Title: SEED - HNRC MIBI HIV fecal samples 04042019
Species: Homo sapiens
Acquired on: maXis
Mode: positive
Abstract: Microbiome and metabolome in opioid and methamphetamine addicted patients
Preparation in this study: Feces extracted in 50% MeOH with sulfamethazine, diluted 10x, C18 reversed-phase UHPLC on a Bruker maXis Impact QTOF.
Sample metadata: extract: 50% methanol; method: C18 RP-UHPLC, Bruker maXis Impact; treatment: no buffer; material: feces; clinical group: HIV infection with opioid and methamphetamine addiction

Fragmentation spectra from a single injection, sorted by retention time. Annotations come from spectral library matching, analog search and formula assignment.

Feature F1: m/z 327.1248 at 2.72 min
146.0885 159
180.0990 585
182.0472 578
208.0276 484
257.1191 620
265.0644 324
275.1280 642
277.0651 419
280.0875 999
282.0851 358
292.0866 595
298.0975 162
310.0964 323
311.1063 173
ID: Ion C19H20ClN2O+, likely [M+H]+ of C19H19ClN2O; structure open. Likely class: Benzazepines. Confidence 0.91.
Ranked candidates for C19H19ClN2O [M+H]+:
  OC1Cc2cccnc2C(=C2CCNCC2)c2ccc(Cl)cc21: 18%
  OC1Cc2cc(Cl)ccc2C(=C2CCNCC2)c2ncccc21: 15%
  none of these: 67%
Fragment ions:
  m/z 280.0875 C18H15ClN+ (CH5NO lost)
  m/z 292.0866 C19H15ClN+ (H2O + NH3 lost)
  m/z 298.0975 C18H17ClNO+ (CH3N lost)
  m/z 310.0964 C19H17ClNO+ (NH3 lost)

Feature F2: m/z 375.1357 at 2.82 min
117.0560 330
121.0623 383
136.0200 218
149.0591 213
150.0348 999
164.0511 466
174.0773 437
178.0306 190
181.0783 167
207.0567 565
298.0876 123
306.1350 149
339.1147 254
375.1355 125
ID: Ion C19H23N2O4S+, likely [M+H]+ of C19H22N2O4S; structure open. Confidence 0.95.
Ranked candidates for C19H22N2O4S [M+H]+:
  CNCCN1C(=O)C(O)C(c2ccc(OC)cc2)S(=O)c2ccccc21 (in silico): 7%
  CNCCN1C(=O)C(O)C(O)(c2ccc(OC)cc2)Sc2ccccc21 (in silico): 3%
  none of these: 90%
Fragment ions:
  m/z 121.0623 C8H9O+
  m/z 136.0200 C7H6NS+
  m/z 149.0591 C9H9O2+
  m/z 150.0348 C8H8NS+
  m/z 164.0511 C9H10NS+
  m/z 178.0306 C9H8NOS+ (C10H15NO3 lost)
  m/z 181.0783 C9H13N2S+ (C10H10O4 lost)
  m/z 207.0567 C10H11N2OS+ (C9H12O3 lost)
  m/z 298.0876 C17H16NO2S+ (C2H7NO2 lost)
  m/z 339.1147 C19H19N2O2S+ (2 H2O lost)
  m/z 375.1355 C19H23N2O4S+ precursor

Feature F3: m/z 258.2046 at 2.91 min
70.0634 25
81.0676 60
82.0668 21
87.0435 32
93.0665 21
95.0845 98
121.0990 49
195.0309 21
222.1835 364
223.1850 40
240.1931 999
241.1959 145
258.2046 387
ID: Ion C14H28NO3+, likely [M+H]+ of C14H27NO3; structure open. Confidence 0.93.
Ranked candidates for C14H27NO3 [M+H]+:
  CC1NC(CCCCCCCC(=O)O)CCC1O: 21%
  none of these: 79%
Fragment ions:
  m/z 81.0676 C6H9+ (C8H19NO3 lost)
  m/z 95.0845 C7H11+ (C7H17NO3 lost)
  m/z 121.0990 C9H13+ (C5H15NO3 lost)
  m/z 222.1835 C14H24NO+ (2 H2O lost)
  m/z 240.1931 C14H26NO2+ (H2O lost)
  m/z 258.2046 C14H28NO3+ precursor

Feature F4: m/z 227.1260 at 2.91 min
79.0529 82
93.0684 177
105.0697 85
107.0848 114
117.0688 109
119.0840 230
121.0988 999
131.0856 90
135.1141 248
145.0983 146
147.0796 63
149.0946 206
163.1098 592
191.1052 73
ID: Ion C12H19O4+, likely [M+H]+ of C12H18O4; structure open. Confidence 0.94.
Ranked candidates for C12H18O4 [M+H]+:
  12-hydroxyjasmonic acid, O=C(O)CC1CCC(=O)C1CC=CCCO: 16%
  5-[4-(5-oxooxolan-2-yl)butyl]oxolan-2-one, O=C1CCC(CCCCC2CCC(=O)O2)O1: 10%
  3-(2-oxo-1-oxaspiro[4.5]decan-4-yl)propanoic acid, O=C(O)CCC1CC(=O)OC12CCCCC2: 3%
  none of these: 71%
Fragment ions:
  m/z 79.0529 C6H7+ (C6H12O4 lost)
  m/z 93.0684 C7H9+ (C5H10O4 lost)
  m/z 105.0697 C8H9+ (C4H10O4 lost)
  m/z 107.0848 C8H11+ (C4H8O4 lost)
  m/z 117.0688 C9H9+ (C3H10O4 lost)
  m/z 119.0840 C9H11+ (C3H8O4 lost)
  m/z 121.0988 C9H13+ (C3H6O4 lost)
  m/z 131.0856 C10H11+ (C2H8O4 lost)
  m/z 135.1141 C10H15+ (C2H4O4 lost)
  m/z 145.0983 C11H13+ (CH6O4 lost)
  m/z 147.0796 C10H11O+ (C2H8O3 lost)
  m/z 149.0946 C10H13O+ (C2H6O3 lost)
  m/z 163.1098 C11H15O+ (CH2O2 + H2O lost)
  m/z 191.1052 C12H15O2+ (2 H2O lost)

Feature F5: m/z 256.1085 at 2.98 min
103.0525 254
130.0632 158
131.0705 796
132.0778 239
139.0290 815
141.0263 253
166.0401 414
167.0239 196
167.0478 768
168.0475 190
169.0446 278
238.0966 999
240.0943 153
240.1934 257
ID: [M+H]+ of C13H18ClNO2. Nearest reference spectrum Radafaxine, CC1NC(C)(C)COC1(O)c1cccc(Cl)c1; the fit is partial, so an isomer is as likely.
Fragment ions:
  m/z 103.0525 C8H7+ (C5H12ClNO2 lost)
  m/z 130.0632 C9H8N+ (C4H11ClO2 lost)
  m/z 132.0778 C9H10N+ (C4H9ClO2 lost)
  m/z 139.0290 C8H8Cl+ (C5H11NO2 lost)
  m/z 166.0401 C9H9ClN+ (C4H10O2 lost)
  m/z 167.0239 C9H8ClO+ (C4H11NO lost)
  m/z 238.0966 C13H17ClNO+ (H2O lost)

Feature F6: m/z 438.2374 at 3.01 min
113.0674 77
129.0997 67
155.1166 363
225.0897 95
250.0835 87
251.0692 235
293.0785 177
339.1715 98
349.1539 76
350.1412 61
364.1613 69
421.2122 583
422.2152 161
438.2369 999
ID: Formula C25H31N3O4, ion [M+H]+. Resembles Lunarine (O=C1CCC23C=CC(=O)NCCCCNCCCNC(=O)C=Cc4ccc(c2c4)OC3C1) but not peak for peak; possibly an isomer.
Fragment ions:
  m/z 155.1166 C8H15N2O+
  m/z 225.0897 C15H13O2+
  m/z 251.0692 C16H11O3+ (C9H21N3O lost)
  m/z 293.0785 C18H13O4+ (C7H19N3 lost)
  m/z 421.2122 C25H29N2O4+ (NH3 lost)
  m/z 438.2369 C25H32N3O4+ precursor

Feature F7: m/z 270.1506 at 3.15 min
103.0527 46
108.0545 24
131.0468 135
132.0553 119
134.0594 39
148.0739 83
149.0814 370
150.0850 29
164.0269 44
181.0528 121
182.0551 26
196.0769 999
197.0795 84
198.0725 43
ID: Ion C14H24NO2S+, likely [M+H]+ of C14H23NO2S; structure open. Confidence 0.99.
Fragment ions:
  m/z 103.0527 C8H7+ (C6H17NO2S lost)
  m/z 131.0468 C9H7O+ (C5H17NOS lost)
  m/z 148.0739 C9H10NO+ (C5H14OS lost)
  m/z 196.0769 C10H14NOS+ (C4H10O lost)

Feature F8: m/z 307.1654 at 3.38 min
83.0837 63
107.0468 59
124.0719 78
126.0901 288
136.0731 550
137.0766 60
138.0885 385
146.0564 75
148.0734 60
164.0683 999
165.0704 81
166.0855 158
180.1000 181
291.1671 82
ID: The ion is C16H23N2O4+. Confidence 0.99.
Fragment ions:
  m/z 83.0837 C6H11+
  m/z 107.0468 C7H7O+
  m/z 126.0901 C7H12NO+ (C9H11NO3 lost)
  m/z 136.0731 C8H10NO+ (C8H13NO3 lost)
  m/z 138.0885 C8H12NO+ (C8H11NO3 lost)
  m/z 148.0734 C9H10NO+ (C7H13NO3 lost)
  m/z 164.0683 C9H10NO2+ (C7H13NO2 lost)
  m/z 166.0855 C9H12NO2+ (C7H11NO2 lost)
  m/z 180.1000 C10H14NO2+ (C6H9NO2 lost)

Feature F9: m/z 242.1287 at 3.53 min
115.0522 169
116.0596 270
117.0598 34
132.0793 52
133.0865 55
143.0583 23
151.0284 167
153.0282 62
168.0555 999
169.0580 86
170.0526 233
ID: [M+H]+ of C13H20ClNO: threo-Dihydrobupropion, CC(NC(C)(C)C)C(O)c1cccc(Cl)c1. Likely class: Benzene and substituted derivatives. Confidence 0.91.
Ranked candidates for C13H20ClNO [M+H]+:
  threo-Dihydrobupropion, CC(NC(C)(C)C)C(O)c1cccc(Cl)c1: 91%
  none of these: 9%
Fragment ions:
  m/z 115.0522 C9H7+ (C4H14ClNO lost)
  m/z 132.0793 C9H10N+ (C4H11ClO lost)
  m/z 168.0555 C9H11ClN+ (C4H10O lost)

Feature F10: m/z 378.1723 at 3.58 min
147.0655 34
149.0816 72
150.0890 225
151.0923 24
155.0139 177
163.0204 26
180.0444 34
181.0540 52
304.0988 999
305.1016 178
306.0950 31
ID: Ion C20H28NO4S+, likely [M+H]+ of C20H27NO4S; structure open. Confidence 0.96.
Fragment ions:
  m/z 150.0890 C9H12NO+
  m/z 155.0139 C7H7O2S+
  m/z 304.0988 C16H18NO3S+ (C4H10O lost)

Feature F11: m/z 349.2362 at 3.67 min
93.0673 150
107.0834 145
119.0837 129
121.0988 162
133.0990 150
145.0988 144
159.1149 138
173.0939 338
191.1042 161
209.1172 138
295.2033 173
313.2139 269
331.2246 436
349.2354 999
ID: The ion is C21H33O4+. Confidence 0.99.
Fragment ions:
  m/z 93.0673 C7H9+
  m/z 107.0834 C8H11+
  m/z 119.0837 C9H11+
  m/z 121.0988 C9H13+
  m/z 133.0990 C10H13+
  m/z 145.0988 C11H13+
  m/z 159.1149 C12H15+ (C9H18O4 lost)
  m/z 173.0939 C12H13O+ (C9H20O3 lost)
  m/z 191.1042 C12H15O2+ (C9H18O2 lost)
  m/z 209.1172 C12H17O3+ (C9H16O lost)
  m/z 295.2033 C21H27O+ (3 H2O lost)
  m/z 313.2139 C21H29O2+ (2 H2O lost)
  m/z 331.2246 C21H31O3+ (H2O lost)
  m/z 349.2354 C21H33O4+ precursor

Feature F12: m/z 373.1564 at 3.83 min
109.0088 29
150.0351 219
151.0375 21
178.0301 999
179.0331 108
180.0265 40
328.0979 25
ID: Level 2: Desacetyldiltiazem | C20H24N2O3S | [M+H]+ | COc1ccc(C2Sc3ccccc3N(CCN(C)C)C(=O)C2O)cc1.
Fragment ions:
  m/z 150.0351 C8H8NS+
  m/z 178.0301 C9H8NOS+ (C11H17NO2 lost)
  m/z 328.0979 C18H18NO3S+ (C2H7N lost)
